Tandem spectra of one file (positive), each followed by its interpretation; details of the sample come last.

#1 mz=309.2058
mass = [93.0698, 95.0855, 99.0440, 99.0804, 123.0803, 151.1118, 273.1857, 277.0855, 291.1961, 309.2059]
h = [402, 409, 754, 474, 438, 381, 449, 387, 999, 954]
assignment = ["C7H9+", "C7H11+", "C5H7O2+", "C6H11O+", "C8H11O+", "C10H15O+", "C18H25O2+", "", "C18H27O3+", "C18H29O4+ precursor"]
-> The ion is C18H29O4+. Observed at 287 s.

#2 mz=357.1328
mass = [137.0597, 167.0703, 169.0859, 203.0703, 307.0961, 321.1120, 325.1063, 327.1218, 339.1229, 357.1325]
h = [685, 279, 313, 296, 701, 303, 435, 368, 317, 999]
assignment = ["C8H9O2+", "C9H11O3+", "C9H13O3+", "C12H11O3+", "C19H15O4+", "C20H17O4+", "C19H17O5+", "C19H19O5+", "C20H19O5+", "C20H21O6+ precursor"]
-> The ion is C20H21O6+. Observed at 289 s.
Possible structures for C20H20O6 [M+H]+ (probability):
  Balanophonin, COc1cc(C2Oc3c(OC)cc(C=CC=O)cc3C2CO)ccc1O (10%)
  something else (90%)

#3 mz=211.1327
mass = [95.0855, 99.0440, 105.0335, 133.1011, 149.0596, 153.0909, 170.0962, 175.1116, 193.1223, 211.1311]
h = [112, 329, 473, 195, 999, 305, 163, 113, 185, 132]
assignment = ["C7H11+", "C5H7O2+", "C7H5O+", "C10H13+", "C9H9O2+", "C9H13O2+", "", "C12H15O+", "C12H17O2+", "C12H19O3+ precursor"]
-> The ion is C12H19O3+. Observed at 289 s.

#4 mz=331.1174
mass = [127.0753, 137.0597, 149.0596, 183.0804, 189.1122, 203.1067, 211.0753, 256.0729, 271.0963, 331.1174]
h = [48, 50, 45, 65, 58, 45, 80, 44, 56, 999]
assignment = ["C7H11O2+", "C8H9O2+", "C9H9O2+", "C13H11O+", "", "C13H15O2+", "C14H11O2+", "C15H12O4+•", "C16H15O4+", "C18H19O6+ precursor"]
-> C18H19O6+; most likely C18H18O6 as [M+H]+. No structure assigned. Observed at 291 s.

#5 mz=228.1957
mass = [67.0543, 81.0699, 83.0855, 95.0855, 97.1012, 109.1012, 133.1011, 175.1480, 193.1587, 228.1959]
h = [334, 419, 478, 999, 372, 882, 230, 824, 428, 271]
assignment = ["C5H7+", "C6H9+", "C6H11+", "C7H11+", "C7H13+", "C8H13+", "C10H13+", "C13H19+", "C13H21O+", "C13H26NO2+ precursor"]
-> The ion is C13H26NO2+. Likely class: Fatty Acyls. Observed at 292 s.

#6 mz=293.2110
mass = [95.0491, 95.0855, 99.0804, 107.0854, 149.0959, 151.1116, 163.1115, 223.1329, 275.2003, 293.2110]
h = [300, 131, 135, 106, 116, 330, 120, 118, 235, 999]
assignment = ["C6H7O+", "C7H11+", "C6H11O+", "C8H11+", "C10H13O+", "C10H15O+", "C11H15O+", "C13H19O3+", "C18H27O2+", "C18H29O3+ precursor"]
-> The ion is C18H29O3+. Observed at 293 s.

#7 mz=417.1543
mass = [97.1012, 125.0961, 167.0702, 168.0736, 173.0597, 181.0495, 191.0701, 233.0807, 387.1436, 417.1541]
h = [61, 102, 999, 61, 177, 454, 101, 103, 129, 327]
assignment = ["C7H13+", "C8H13O+", "C9H11O3+", "", "C11H9O2+", "C9H9O4+", "C11H11O3+", "C13H13O4+", "C21H23O7+", "C22H25O8+ precursor"]
-> The ion is C22H25O8+. Likely class: Furanoid lignans. Observed at 295 s.

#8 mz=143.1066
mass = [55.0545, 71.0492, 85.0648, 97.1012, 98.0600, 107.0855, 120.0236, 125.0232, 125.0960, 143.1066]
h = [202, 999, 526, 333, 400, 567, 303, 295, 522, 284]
assignment = ["C4H7+", "C4H7O+", "C5H9O+", "C7H13+", "", "C8H11+", "", "", "C8H13O+", "C8H15O2+ precursor"]
-> The ion is C8H15O2+. Observed at 295 s.

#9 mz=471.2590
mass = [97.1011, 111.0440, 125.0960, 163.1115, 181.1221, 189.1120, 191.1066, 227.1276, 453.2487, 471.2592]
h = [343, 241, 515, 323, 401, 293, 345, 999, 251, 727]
assignment = ["C7H13+", "C6H7O2+", "C8H13O+", "C11H15O+", "C11H17O2+", "C9H17O4+", "C12H15O2+", "C12H19O4+", "C24H37O8+", "C24H39O9+ precursor"]
-> Tentative composition C24H39O9+. Observed at 297 s.

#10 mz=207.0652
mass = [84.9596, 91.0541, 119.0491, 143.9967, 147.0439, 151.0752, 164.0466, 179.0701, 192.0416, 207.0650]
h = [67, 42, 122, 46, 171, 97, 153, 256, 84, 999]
assignment = ["", "C7H7+", "C8H7O+", "", "C9H7O2+", "C9H11O2+", "C9H8O3+•", "C10H11O3+", "C10H8O4+•", "C11H11O4+ precursor"]
-> C11H11O4+; most likely C11H10O4 as [M+H]+. No structure assigned. Observed at 297 s.

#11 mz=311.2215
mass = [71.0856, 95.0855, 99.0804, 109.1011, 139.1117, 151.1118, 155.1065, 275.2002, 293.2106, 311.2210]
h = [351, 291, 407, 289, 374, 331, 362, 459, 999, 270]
assignment = ["C5H11+", "C7H11+", "C6H11O+", "C8H13+", "C9H15O+", "C10H15O+", "C9H15O2+", "C18H27O2+", "C18H29O3+", "C18H31O4+ precursor"]
-> The ion is C18H31O4+. Observed at 298 s.

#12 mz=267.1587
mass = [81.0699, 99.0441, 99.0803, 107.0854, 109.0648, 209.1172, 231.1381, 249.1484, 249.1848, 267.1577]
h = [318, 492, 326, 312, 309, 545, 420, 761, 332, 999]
assignment = ["C6H9+", "C5H7O2+", "C6H11O+", "C8H11+", "C7H9O+", "C12H17O3+", "C15H19O2+", "C15H21O3+", "", "C15H23O4+ precursor"]
-> The ion is C15H23O4+. Observed at 299 s.

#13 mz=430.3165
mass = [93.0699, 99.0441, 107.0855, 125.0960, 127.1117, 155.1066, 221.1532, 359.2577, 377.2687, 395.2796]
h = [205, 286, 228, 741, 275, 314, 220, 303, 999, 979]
assignment = ["C7H9+", "C5H7O2+", "C8H11+", "C8H13O+", "C8H15O+", "C9H15O2+", "C14H21O2+", "C23H35O3+", "C23H37O4+", "C23H39O5+"]
-> C23H44NO6+; most likely C23H40O6 as [M+NH4]+. No structure assigned. Observed at 299 s.

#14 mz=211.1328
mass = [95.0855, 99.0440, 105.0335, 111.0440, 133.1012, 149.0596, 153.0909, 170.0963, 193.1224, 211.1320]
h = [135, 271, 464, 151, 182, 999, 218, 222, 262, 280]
assignment = ["C7H11+", "C5H7O2+", "C7H5O+", "C6H7O2+", "C10H13+", "C9H9O2+", "C9H13O2+", "", "C12H17O2+", "C12H19O3+ precursor"]
-> The ion is C12H19O3+. Observed at 300 s.

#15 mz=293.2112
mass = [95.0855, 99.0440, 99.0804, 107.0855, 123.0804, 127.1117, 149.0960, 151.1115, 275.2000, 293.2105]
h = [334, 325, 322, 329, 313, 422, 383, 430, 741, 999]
assignment = ["C7H11+", "C5H7O2+", "C6H11O+", "C8H11+", "C8H11O+", "C8H15O+", "C10H13O+", "C10H15O+", "C18H27O2+", "C18H29O3+ precursor"]
-> The ion is C18H29O3+. Observed at 305 s.

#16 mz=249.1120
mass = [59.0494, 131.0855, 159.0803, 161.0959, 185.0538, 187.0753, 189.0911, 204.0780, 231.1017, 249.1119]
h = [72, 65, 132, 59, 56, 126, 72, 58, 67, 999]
assignment = ["C3H7O+", "C10H11+", "C11H11O+", "C11H13O+", "", "C12H11O2+", "C12H13O2+", "C12H12O3+•", "C14H15O3+", "C14H17O4+ precursor"]
-> The ion is C14H17O4+. Observed at 305 s.

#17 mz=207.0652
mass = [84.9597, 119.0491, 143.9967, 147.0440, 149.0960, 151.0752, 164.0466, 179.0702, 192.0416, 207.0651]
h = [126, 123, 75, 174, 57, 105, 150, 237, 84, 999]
assignment = ["", "C8H7O+", "", "C9H7O2+", "", "C9H11O2+", "C9H8O3+•", "C10H11O3+", "C10H8O4+•", "C11H11O4+ precursor"]
-> The ion is C11H11O4+. Observed at 308 s.

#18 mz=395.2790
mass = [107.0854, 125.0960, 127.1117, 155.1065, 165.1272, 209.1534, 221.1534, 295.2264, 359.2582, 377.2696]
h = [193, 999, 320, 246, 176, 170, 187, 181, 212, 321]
assignment = ["C8H11+", "C8H13O+", "C8H15O+", "C9H15O2+", "C11H17O+", "C13H21O2+", "C14H21O2+", "C18H31O3+", "C23H35O3+", "C23H37O4+"]
-> The ion is C23H39O5+. Observed at 309 s.

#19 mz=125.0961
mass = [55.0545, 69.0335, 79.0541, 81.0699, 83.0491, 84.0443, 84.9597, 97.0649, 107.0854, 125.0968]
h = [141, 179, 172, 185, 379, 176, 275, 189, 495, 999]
assignment = ["C4H7+", "C4H5O+", "C6H7+", "C6H9+", "C5H7O+", "", "", "C6H9O+", "C8H11+", "C8H13O+ precursor"]
-> The ion is C8H13O+. Observed at 309 s.
Possible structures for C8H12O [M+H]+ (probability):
  2,4-Octadienal, CCCC=CC=CC=O (13%)
  2,3-Dimethyl-2-cyclohexen-1-one, CC1=C(C)C(=O)CCC1 (10%)
  2-butylfuran, CCCCc1ccco1 (7%)
  something else (70%)

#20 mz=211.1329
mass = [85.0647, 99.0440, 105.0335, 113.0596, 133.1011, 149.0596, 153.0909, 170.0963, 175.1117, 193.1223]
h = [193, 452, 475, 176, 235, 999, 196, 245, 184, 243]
assignment = ["C5H9O+", "C5H7O2+", "C7H5O+", "C6H9O2+", "C10H13+", "C9H9O2+", "C9H13O2+", "", "C12H15O+", "C12H17O2+"]
-> The ion is C12H19O3+. Observed at 310 s.

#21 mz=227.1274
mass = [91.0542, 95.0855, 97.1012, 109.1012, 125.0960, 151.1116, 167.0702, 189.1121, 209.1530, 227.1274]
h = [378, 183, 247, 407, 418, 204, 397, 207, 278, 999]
assignment = ["C7H7+", "C7H11+", "C7H13+", "C8H13+", "C8H13O+", "C10H15O+", "C9H11O3+", "C9H17O4+", "", "C12H19O4+ precursor"]
-> The ion is C12H19O4+. Observed at 313 s.

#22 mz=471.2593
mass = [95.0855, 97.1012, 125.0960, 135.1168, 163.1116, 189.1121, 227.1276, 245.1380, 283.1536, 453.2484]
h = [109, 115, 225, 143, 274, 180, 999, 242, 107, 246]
assignment = ["C7H11+", "C7H13+", "C8H13O+", "C10H15+", "C11H15O+", "C9H17O4+", "C12H19O4+", "C12H21O5+", "C15H23O5+", "C24H37O8+"]
-> Tentative composition C24H39O9+. Observed at 316 s.

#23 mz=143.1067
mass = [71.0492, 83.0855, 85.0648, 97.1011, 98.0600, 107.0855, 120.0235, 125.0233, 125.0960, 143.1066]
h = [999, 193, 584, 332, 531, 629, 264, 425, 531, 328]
assignment = ["C4H7O+", "C6H11+", "C5H9O+", "C7H13+", "", "C8H11+", "", "", "C8H13O+", "C8H15O2+ precursor"]
-> The ion is C8H15O2+. Observed at 316 s.

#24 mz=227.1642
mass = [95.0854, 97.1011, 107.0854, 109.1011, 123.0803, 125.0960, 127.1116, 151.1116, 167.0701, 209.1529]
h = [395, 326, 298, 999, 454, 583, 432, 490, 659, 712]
assignment = ["C7H11+", "C7H13+", "C8H11+", "C8H13+", "C8H11O+", "C8H13O+", "C8H15O+", "C10H15O+", "", "C13H21O2+"]
-> C13H23O3+; most likely C13H22O3 as [M+H]+. No structure assigned. Observed at 318 s.

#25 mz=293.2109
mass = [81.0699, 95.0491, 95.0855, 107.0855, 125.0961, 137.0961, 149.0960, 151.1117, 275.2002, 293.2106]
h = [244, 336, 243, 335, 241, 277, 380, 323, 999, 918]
assignment = ["C6H9+", "C6H7O+", "C7H11+", "C8H11+", "C8H13O+", "C9H13O+", "C10H13O+", "C10H15O+", "C18H27O2+", "C18H29O3+ precursor"]
-> The ion is C18H29O3+. Likely class: Fatty Acyls. Observed at 324 s.

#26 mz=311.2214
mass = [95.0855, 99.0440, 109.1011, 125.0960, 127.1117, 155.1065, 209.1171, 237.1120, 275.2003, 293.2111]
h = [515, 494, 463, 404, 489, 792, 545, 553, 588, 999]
assignment = ["C7H11+", "C5H7O2+", "C8H13+", "C8H13O+", "C8H15O+", "C9H15O2+", "C12H17O3+", "", "C18H27O2+", "C18H29O3+"]
-> The ion is C18H31O4+. Likely class: Fatty Acyls. Observed at 325 s.

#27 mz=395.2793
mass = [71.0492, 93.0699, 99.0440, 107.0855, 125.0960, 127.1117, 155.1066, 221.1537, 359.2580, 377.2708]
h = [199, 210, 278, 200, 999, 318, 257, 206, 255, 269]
assignment = ["C4H7O+", "C7H9+", "C5H7O2+", "C8H11+", "C8H13O+", "C8H15O+", "C9H15O2+", "C14H21O2+", "C23H35O3+", ""]
-> The ion is C23H39O5+. Observed at 326 s.

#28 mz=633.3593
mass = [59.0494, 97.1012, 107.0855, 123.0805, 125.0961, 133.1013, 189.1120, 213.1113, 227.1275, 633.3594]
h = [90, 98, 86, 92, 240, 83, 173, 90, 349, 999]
assignment = ["C3H7O+", "C7H13+", "C8H11+", "C8H11O+", "C8H13O+", "C10H13+", "C9H17O4+", "C11H17O4+", "C12H19O4+", "C30H53N2O12+ precursor"]
-> The ion is C30H53N2O12+. Another ion of the same compound would help confirm this. Observed at 326 s.

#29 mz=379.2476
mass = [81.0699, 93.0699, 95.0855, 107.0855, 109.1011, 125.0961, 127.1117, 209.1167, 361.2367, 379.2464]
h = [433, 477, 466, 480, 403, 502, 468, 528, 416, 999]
assignment = ["C6H9+", "C7H9+", "C7H11+", "C8H11+", "C8H13+", "C8H13O+", "C8H15O+", "C12H17O3+", "C22H33O4+", "C22H35O5+ precursor"]
-> The ion is C22H35O5+. Observed at 332 s.

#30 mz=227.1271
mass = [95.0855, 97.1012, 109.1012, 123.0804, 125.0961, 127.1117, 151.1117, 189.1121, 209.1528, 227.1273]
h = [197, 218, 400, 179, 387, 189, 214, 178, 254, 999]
assignment = ["C7H11+", "C7H13+", "C8H13+", "C8H11O+", "C8H13O+", "C8H15O+", "C10H15O+", "C9H17O4+", "", "C12H19O4+ precursor"]
-> The ion is C12H19O4+. Observed at 341 s.

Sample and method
Source given for the study: built environment
Acquired on: Q Exactive
Setting: office building
Extract: 50% ethanol
Material: linoleum surface swab
Surface location: elevatorFloor
Method: C18 positive ESI Q Exactive Plus
Dataset: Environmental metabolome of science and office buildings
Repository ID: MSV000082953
